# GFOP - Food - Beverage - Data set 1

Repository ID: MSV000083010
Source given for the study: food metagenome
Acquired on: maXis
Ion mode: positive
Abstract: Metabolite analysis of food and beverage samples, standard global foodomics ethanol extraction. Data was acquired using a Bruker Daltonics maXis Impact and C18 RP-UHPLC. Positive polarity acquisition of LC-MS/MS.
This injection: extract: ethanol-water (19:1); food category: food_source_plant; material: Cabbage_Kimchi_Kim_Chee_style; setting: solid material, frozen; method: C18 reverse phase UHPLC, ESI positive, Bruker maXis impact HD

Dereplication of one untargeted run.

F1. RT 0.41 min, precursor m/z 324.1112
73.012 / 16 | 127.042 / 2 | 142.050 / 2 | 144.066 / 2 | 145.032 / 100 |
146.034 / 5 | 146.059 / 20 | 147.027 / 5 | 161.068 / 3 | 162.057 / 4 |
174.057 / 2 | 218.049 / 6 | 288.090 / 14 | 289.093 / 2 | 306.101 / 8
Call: C12H22NO7S+; most likely C12H21NO7S as [M+H]+. No structure assigned. Class: Carboxylic acids and derivatives.
Chance of each structure for C12H21NO7S [M+H]+: C=CCSCC(NCC(=O)C(O)C(O)C(O)CO)C(=O)O: 30%; C=CCSCC(NCC1(O)OCC(O)C(O)C1O)C(=O)O: 8%; C=CCSCC(NC1(CO)OC(CO)C(O)C1O)C(=O)O: 3%; C=CCSCC(NCC1(O)OC(CO)C(O)C1O)C(=O)O (in silico): 3%; none of these: 56%

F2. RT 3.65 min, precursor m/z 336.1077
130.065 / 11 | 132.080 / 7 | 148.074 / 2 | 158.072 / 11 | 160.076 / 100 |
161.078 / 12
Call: Ion formula C16H18NO7+; adduct and structure open.

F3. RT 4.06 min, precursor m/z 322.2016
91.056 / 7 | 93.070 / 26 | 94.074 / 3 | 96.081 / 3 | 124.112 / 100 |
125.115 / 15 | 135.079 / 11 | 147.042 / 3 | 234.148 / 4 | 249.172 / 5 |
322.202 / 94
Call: C18H28NO4+; most likely C18H27NO4 as [M+H]+. No structure assigned.

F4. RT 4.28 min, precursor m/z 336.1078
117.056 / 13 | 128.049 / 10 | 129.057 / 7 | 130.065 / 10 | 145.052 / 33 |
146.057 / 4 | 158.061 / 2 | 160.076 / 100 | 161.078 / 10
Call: Ion formula C16H18NO7+; adduct and structure open.

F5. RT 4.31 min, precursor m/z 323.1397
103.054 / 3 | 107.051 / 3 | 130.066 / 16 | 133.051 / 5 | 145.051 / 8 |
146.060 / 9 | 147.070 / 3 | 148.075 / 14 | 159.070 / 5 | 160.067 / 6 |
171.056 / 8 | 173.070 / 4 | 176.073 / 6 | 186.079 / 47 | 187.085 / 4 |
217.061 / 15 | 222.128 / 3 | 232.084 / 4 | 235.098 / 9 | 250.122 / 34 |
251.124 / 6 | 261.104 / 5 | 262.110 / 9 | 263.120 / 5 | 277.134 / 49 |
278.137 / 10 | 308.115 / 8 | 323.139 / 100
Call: C19H19N2O3+; most likely C19H18N2O3 as [M+H]+. No structure assigned.

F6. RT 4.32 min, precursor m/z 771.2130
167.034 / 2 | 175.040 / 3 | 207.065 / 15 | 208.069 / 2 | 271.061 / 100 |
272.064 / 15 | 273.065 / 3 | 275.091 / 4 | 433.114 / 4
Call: Ion formula C37H39O18+; adduct and structure open. Class: Flavonoids.

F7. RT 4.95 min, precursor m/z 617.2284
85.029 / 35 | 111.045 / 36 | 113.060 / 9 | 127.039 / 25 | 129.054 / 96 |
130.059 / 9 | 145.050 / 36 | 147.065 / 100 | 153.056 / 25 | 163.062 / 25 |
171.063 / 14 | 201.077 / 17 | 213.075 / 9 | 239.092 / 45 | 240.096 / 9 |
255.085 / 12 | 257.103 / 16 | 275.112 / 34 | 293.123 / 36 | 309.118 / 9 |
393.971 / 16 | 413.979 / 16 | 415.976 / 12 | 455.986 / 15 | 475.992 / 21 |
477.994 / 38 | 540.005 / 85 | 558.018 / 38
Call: Ion formula C24H41O18+; adduct and structure open.

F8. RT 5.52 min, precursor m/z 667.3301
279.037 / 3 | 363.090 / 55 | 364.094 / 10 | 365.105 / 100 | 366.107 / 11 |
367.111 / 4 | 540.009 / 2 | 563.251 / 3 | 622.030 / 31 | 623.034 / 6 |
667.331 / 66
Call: C32H52NaO13+; most likely C32H52O13 as [M+Na]+. No structure assigned.

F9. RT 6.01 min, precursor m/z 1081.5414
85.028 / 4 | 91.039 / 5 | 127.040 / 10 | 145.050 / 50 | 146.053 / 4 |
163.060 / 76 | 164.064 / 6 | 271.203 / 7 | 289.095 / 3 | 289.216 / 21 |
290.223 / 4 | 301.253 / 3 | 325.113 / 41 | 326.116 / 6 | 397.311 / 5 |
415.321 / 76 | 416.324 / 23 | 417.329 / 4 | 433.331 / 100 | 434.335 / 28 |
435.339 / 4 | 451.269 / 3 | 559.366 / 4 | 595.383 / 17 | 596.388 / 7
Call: Ion formula C51H85O24+; adduct and structure open. Class: Steroids and steroid derivatives.

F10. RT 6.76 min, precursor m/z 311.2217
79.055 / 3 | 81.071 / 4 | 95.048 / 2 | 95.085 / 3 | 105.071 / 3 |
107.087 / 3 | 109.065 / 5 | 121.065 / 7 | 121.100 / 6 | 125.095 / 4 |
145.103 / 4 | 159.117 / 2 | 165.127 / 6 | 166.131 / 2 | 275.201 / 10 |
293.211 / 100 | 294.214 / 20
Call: Ion formula C18H31O4+; adduct and structure open.

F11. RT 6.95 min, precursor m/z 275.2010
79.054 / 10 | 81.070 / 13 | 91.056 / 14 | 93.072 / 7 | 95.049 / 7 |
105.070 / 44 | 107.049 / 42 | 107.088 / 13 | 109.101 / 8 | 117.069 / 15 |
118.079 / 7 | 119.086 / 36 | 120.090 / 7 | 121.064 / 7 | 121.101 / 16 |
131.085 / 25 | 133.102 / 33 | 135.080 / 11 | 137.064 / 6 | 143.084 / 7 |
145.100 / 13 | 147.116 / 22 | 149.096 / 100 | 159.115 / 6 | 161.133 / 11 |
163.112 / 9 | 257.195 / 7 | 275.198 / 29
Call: Ion formula C18H27O2+; adduct and structure open.
